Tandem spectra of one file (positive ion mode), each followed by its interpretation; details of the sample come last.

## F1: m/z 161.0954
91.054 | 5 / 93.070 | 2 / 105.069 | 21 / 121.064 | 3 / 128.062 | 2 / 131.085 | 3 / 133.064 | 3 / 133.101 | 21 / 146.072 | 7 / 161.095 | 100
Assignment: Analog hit: 4-Phenyl-3-buten-2-one | CC(=O)C=Cc1ccccc1 | [M+H]+ | delta +14.0157 | +CH2. Ion C11H13O+, neutral C11H12O. Suggests one more CH2 (methylated form or homolog). Treat the relationship as a lead only. Eluted at 621 s.
Assigned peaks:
m/z 161.095 precursor
m/z 146.072 C10H10O+•
m/z 133.101 C10H13+
m/z 131.085 C10H11+
m/z 121.064 C8H9O+
m/z 105.069 C8H9+
m/z 93.070 C7H9+
m/z 91.054 C7H7+

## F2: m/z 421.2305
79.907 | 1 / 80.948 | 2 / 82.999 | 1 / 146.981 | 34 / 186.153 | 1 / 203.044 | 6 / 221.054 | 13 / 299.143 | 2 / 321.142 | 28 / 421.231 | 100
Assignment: C18H39NaO7P+; most likely C18H39O7P as [M+Na]+. No structure assigned. (p = 0.99). Eluted at 625 s.
Chance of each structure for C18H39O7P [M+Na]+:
0.17 Tri(butoxyethyl)phosphate, CCCCOCCOP(=O)(OCCOCCCC)OCCOCCCC
0.83 not listed
Assigned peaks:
m/z 421.231 precursor
m/z 321.142 C12H27NaO6P+
m/z 221.054 C6H15NaO5P+
m/z 203.044 C6H13NaO4P+
m/z 146.981 C2H5NaO4P+

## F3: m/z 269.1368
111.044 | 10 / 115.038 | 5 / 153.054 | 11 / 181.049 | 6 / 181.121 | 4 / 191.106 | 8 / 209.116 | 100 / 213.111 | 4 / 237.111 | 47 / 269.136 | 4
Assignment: The ion is C14H21O5+. (p = 1.00). Eluted at 606 s.
Assigned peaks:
m/z 269.136 precursor
m/z 237.111 C13H17O4+
m/z 213.111 C11H17O4+
m/z 209.116 C12H17O3+
m/z 191.106 C12H15O2+
m/z 181.121 C11H17O2+
m/z 181.049 C9H9O4+
m/z 153.054 C8H9O3+
m/z 115.038 C5H7O3+
m/z 111.044 C6H7O2+

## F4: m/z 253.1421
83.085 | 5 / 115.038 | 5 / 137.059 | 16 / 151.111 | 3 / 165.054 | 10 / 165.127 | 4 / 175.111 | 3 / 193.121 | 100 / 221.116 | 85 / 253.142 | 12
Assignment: The ion is C14H21O4+. (p = 1.00). Eluted at 632 s.
Assigned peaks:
m/z 253.142 precursor
m/z 221.116 C13H17O3+
m/z 193.121 C12H17O2+
m/z 165.054 C9H9O3+
m/z 137.059 C8H9O2+
m/z 115.038 C5H7O3+
m/z 83.085 C6H11+

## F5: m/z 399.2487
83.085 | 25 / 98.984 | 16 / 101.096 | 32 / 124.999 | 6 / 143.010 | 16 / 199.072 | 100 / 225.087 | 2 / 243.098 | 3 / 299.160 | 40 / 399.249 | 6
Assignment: C18H39O7P, seen as [M+H]+. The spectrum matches Tri(butoxyethyl)phosphate, CCCCOCCOP(=O)(OCCOCCCC)OCCOCCCC (MSI level 2). Eluted at 624 s.
Assigned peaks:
m/z 399.249 precursor
m/z 299.160 C12H28O6P+ from *OP(=O)(OCCOCCCC)OCCOCCCC
m/z 243.098 C8H20O6P+
m/z 225.087 C8H18O5P+
m/z 199.072 C6H16O5P+
m/z 143.010 C2H8O5P+
m/z 124.999 C2H6O4P+
m/z 101.096 C6H13O+ from *CCOCCCC
m/z 98.984 H4O4P+
m/z 83.085 C6H11+

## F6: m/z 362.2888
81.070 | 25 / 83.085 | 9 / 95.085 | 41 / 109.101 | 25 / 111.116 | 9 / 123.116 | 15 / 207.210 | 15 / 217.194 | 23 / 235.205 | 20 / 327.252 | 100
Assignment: C19H40NO5+; most likely C19H36O5 as [M+NH4]+. No structure assigned. (p = 0.99). Eluted at 612 s.
Assigned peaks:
m/z 327.252 C19H35O4+
m/z 235.205 C16H27O+
m/z 217.194 C16H25+
m/z 123.116 C9H15+
m/z 111.116 C8H15+
m/z 109.101 C8H13+
m/z 95.085 C7H11+
m/z 83.085 C6H11+
m/z 81.070 C6H9+

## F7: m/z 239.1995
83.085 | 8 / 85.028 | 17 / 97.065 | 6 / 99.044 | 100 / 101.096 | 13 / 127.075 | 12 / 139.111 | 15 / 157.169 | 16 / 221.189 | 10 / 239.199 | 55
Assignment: The ion is C15H27O2+. (p = 1.00). Eluted at 637 s.
Assigned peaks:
m/z 239.199 precursor
m/z 221.189 C15H25O+
m/z 139.111 C9H15O+
m/z 127.075 C7H11O2+
m/z 101.096 C6H13O+
m/z 99.044 C5H7O2+
m/z 97.065 C6H9O+
m/z 85.028 C4H5O2+
m/z 83.085 C6H11+

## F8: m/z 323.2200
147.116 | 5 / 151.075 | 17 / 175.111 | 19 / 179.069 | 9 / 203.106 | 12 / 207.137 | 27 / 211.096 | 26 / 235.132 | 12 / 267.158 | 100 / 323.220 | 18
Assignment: C19H31O4+; most likely C19H30O4 as [M+H]+. No structure assigned. (p = 0.89). Eluted at 634 s.
Assigned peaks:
m/z 323.220 precursor
m/z 267.158 C15H23O4+
m/z 235.132 C14H19O3+
m/z 211.096 C11H15O4+
m/z 207.137 C13H19O2+
m/z 179.069 C10H11O3+
m/z 175.111 C12H15O+
m/z 151.075 C9H11O2+
m/z 147.116 C11H15+

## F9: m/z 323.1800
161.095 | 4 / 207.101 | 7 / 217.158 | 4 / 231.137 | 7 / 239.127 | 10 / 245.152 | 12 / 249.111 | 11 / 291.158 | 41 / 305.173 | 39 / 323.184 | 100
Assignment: No annotation. Eluted at 605 s.

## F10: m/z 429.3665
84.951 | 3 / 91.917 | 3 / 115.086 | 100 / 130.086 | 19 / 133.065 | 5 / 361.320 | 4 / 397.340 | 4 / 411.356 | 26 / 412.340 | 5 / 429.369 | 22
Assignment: C24H49N2O4+; most likely C24H48N2O4 as [M+H]+. No structure assigned. Likely class: Carboxylic acids and derivatives. (p = 0.91). Eluted at 620 s.
Chance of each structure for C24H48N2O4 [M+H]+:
0.21 CCCCCCCCCCCCCCCCC(O)CC(=O)NC(CCCN)C(=O)O (in silico)
0.79 not listed
Assigned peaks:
m/z 429.369 precursor
m/z 412.340 C24H46NO4+
m/z 411.356 C24H47N2O3+
m/z 133.065 C9H9O+
m/z 130.086 C6H12NO2+
m/z 115.086 C5H11N2O+

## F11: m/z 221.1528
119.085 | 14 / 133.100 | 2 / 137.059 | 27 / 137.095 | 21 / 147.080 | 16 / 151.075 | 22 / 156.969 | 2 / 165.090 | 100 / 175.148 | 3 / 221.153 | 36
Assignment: The ion is C14H21O2+. (p = 1.00). Eluted at 611 s.
Assigned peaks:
m/z 221.153 precursor
m/z 165.090 C10H13O2+
m/z 151.075 C9H11O2+
m/z 147.080 C10H11O+
m/z 137.095 C9H13O+
m/z 137.059 C8H9O2+
m/z 119.085 C9H11+

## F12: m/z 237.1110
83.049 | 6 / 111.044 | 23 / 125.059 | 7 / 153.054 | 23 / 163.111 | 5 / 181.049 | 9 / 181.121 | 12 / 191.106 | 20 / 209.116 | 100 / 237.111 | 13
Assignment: The ion is C13H17O4+. (p = 0.99). Eluted at 604 s.
Assigned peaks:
m/z 237.111 precursor
m/z 209.116 C12H17O3+
m/z 191.106 C12H15O2+
m/z 181.121 C11H17O2+
m/z 181.049 C9H9O4+
m/z 163.111 C11H15O+
m/z 153.054 C8H9O3+
m/z 125.059 C7H9O2+
m/z 111.044 C6H7O2+
m/z 83.049 C5H7O+

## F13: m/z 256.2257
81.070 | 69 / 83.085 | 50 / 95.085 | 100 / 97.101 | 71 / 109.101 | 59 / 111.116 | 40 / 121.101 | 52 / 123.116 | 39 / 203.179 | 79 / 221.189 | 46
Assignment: The ion is C15H30NO2+. (p = 0.99). Eluted at 609 s.
Assigned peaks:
m/z 221.189 C15H25O+
m/z 203.179 C15H23+
m/z 123.116 C9H15+
m/z 121.101 C9H13+
m/z 111.116 C8H15+
m/z 109.101 C8H13+
m/z 97.101 C7H13+
m/z 95.085 C7H11+
m/z 83.085 C6H11+
m/z 81.070 C6H9+

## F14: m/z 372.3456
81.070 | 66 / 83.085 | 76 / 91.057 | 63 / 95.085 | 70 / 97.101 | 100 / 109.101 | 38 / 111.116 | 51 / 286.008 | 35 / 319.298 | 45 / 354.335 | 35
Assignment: The ion is C22H46NO3+. (p = 1.00). Eluted at 628 s.
Assigned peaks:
m/z 354.335 C22H44NO2+
m/z 319.298 C22H39O+
m/z 111.116 C8H15+
m/z 109.101 C8H13+
m/z 97.101 C7H13+
m/z 95.085 C7H11+
m/z 83.085 C6H11+
m/z 81.070 C6H9+

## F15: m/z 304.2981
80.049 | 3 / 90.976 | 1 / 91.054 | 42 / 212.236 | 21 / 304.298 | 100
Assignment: [M]+ of C21H38N: Benzododecinium, CCCCCCCCCCCC[N+](C)(C)Cc1ccccc1, or an isomer much like it. Likely class: Benzene and substituted derivatives. (p = 0.97). Eluted at 611 s.
Chance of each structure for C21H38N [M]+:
0.97 Benzododecinium, CCCCCCCCCCCC[N+](C)(C)Cc1ccccc1
0.03 not listed
Assigned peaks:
m/z 304.298 precursor
m/z 212.236 C14H30N+
m/z 91.054 C7H7+
m/z 80.049 C5H6N+

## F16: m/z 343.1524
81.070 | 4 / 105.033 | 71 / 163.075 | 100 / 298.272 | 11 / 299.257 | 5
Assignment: The ion is C20H23O5+. (p = 1.00). Eluted at 627 s.
Assigned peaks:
m/z 163.075 C10H11O2+
m/z 105.033 C7H5O+
m/z 81.070 C6H9+

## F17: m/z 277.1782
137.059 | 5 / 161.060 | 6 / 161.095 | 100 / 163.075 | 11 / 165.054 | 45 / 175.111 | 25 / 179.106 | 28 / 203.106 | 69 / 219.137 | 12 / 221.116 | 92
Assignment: The ion is C17H25O3+. (p = 1.00). Eluted at 621 s.
Assigned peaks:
m/z 221.116 C13H17O3+
m/z 219.137 C14H19O2+
m/z 203.106 C13H15O2+
m/z 179.106 C11H15O2+
m/z 175.111 C12H15O+
m/z 165.054 C9H9O3+
m/z 163.075 C10H11O2+
m/z 161.095 C11H13O+
m/z 161.060 C10H9O2+
m/z 137.059 C8H9O2+

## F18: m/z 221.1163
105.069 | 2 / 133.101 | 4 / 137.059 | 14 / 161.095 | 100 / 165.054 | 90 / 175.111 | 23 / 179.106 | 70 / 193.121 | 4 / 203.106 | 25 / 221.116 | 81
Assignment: The ion is C13H17O3+. (p = 1.00). Eluted at 621 s.
Assigned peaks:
m/z 221.116 precursor
m/z 203.106 C13H15O2+
m/z 193.121 C12H17O2+
m/z 179.106 C11H15O2+
m/z 175.111 C12H15O+
m/z 165.054 C9H9O3+
m/z 161.095 C11H13O+
m/z 137.059 C8H9O2+

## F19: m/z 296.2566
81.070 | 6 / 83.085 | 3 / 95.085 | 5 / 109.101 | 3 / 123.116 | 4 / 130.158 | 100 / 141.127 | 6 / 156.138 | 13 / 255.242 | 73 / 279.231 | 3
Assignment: The ion is C18H34NO2+. (p = 0.93). Eluted at 615 s.
Assigned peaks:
m/z 156.138 C9H18NO+
m/z 141.127 C9H17O+
m/z 130.158 C8H20N+
m/z 95.085 C7H11+
m/z 81.070 C6H9+

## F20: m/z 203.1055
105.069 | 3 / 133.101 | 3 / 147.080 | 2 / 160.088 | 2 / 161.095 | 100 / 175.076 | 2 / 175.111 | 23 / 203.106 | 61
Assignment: The ion is C13H15O2+. (p = 1.00). Eluted at 621 s.
Assigned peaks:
m/z 203.106 precursor
m/z 175.111 C12H15O+
m/z 161.095 C11H13O+

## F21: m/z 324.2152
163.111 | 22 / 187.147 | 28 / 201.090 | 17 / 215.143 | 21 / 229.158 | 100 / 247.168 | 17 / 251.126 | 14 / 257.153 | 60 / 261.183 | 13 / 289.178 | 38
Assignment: The ion is C18H30NO4+. (p = 1.00). Eluted at 618 s.
Assigned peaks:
m/z 289.178 C18H25O3+
m/z 261.183 C17H25O2+
m/z 257.153 C17H21O2+
m/z 251.126 C14H19O4+
m/z 247.168 C16H23O2+
m/z 229.158 C16H21O+
m/z 215.143 C15H19O+
m/z 187.147 C14H19+
m/z 163.111 C11H15O+

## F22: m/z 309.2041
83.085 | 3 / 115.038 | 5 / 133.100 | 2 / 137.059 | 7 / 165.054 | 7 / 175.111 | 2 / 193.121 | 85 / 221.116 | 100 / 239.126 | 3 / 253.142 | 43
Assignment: C18H29O4+; most likely C18H28O4 as [M+H]+. No structure assigned. (p = 0.99). Eluted at 633 s.
Assigned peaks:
m/z 253.142 C14H21O4+
m/z 221.116 C13H17O3+
m/z 193.121 C12H17O2+
m/z 165.054 C9H9O3+
m/z 137.059 C8H9O2+
m/z 115.038 C5H7O3+

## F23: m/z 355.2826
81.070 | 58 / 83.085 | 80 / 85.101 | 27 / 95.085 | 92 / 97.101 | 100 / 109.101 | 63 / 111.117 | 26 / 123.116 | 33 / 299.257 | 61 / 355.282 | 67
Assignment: The ion is C21H39O4+. Likely class: Glycerolipids. (p = 1.00). Eluted at 627 s.
Assigned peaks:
m/z 355.282 precursor
m/z 299.257 C18H35O3+
m/z 123.116 C9H15+
m/z 111.117 C8H15+
m/z 109.101 C8H13+
m/z 97.101 C7H13+
m/z 95.085 C7H11+
m/z 85.101 C6H13+
m/z 83.085 C6H11+
m/z 81.070 C6H9+

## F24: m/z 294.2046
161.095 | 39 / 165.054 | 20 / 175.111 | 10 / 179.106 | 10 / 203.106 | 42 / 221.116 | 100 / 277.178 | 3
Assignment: The ion is C17H28NO3+. Likely class: Benzene and substituted derivatives. (p = 1.00). Eluted at 622 s.
Assigned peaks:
m/z 221.116 C13H17O3+
m/z 179.106 C11H15O2+
m/z 175.111 C12H15O+
m/z 165.054 C9H9O3+
m/z 161.095 C11H13O+

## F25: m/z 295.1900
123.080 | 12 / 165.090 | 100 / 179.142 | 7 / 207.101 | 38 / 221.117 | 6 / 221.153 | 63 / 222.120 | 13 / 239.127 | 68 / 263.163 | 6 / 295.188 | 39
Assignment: C17H27O4+; most likely C17H26O4 as [M+H]+. No structure assigned. (p = 0.92). Eluted at 623 s.
Assigned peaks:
m/z 295.188 precursor
m/z 263.163 C16H23O3+
m/z 239.127 C13H19O4+
m/z 221.153 C14H21O2+
m/z 221.117 C13H17O3+
m/z 207.101 C12H15O3+
m/z 179.142 C12H19O+
m/z 165.090 C10H13O2+
m/z 123.080 C8H11O+

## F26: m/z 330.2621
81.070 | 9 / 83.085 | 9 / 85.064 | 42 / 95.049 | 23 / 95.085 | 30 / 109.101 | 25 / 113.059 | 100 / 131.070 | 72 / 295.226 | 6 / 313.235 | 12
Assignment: The ion is C18H36NO4+. (p = 1.00). Eluted at 628 s.
Assigned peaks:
m/z 313.235 C18H33O4+
m/z 295.226 C18H31O3+
m/z 131.070 C6H11O3+
m/z 113.059 C6H9O2+
m/z 109.101 C8H13+
m/z 95.085 C7H11+
m/z 95.049 C6H7O+
m/z 85.064 C5H9O+
m/z 83.085 C6H11+
m/z 81.070 C6H9+

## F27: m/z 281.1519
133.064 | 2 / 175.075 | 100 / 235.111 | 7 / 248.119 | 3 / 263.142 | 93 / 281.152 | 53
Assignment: C19H21O2+; most likely C19H20O2 as [M+H]+. No structure assigned. (p = 0.84). Eluted at 617 s.
Assigned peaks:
m/z 281.152 precursor
m/z 263.142 C19H19O+
m/z 235.111 C17H15O+
m/z 175.075 C11H11O2+

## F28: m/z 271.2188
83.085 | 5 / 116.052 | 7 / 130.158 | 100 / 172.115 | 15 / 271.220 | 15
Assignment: C15H31N2S+; most likely C15H30N2S as [M+H]+. No structure assigned. Likely class: Thioureas. (p = 1.00). Eluted at 640 s.
Chance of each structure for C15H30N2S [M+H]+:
0.36 1,1-dibutyl-3-cyclohexylthiourea, CCCCN(CCCC)C(=S)NC1CCCCC1
0.15 3-cyclohexyl-1,1-bis(2-methylpropyl)thiourea, CC(C)CN(CC(C)C)C(=S)NC1CCCCC1
0.49 not listed
Assigned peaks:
m/z 271.220 precursor
m/z 172.115 C9H18NS+
m/z 130.158 C8H20N+
m/z 116.052 C5H10NS+
m/z 83.085 C6H11+

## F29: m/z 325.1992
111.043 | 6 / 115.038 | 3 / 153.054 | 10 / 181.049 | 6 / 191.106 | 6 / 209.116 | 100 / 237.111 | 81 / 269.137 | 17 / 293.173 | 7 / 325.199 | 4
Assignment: Best ion formula, uncertain: C18H29O5+. (p = 0.84). Eluted at 603 s.
Assigned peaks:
m/z 325.199 precursor
m/z 293.173 C17H25O4+
m/z 269.137 C14H21O5+
m/z 237.111 C13H17O4+
m/z 209.116 C12H17O3+
m/z 191.106 C12H15O2+
m/z 181.049 C9H9O4+
m/z 153.054 C8H9O3+
m/z 111.043 C6H7O2+

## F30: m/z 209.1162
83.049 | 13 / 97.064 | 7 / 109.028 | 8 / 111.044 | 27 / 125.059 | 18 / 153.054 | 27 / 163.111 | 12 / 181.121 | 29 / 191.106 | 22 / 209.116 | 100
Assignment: The ion is C12H17O3+. (p = 0.99). Eluted at 604 s.
Assigned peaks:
m/z 209.116 precursor
m/z 191.106 C12H15O2+
m/z 181.121 C11H17O2+
m/z 163.111 C11H15O+
m/z 153.054 C8H9O3+
m/z 125.059 C7H9O2+
m/z 111.044 C6H7O2+
m/z 109.028 C6H5O2+
m/z 97.064 C6H9O+
m/z 83.049 C5H7O+

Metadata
Source given for the study: environmental samples
Acquired on: Q Exactive
This injection: material: soil dissolved organic matter; extract: solid phase extraction (PPL), methanol; setting: Amazon rain-forest soil; method: C18 reverse phase, positive mode, Q Exactive
Dataset: Soil DOM
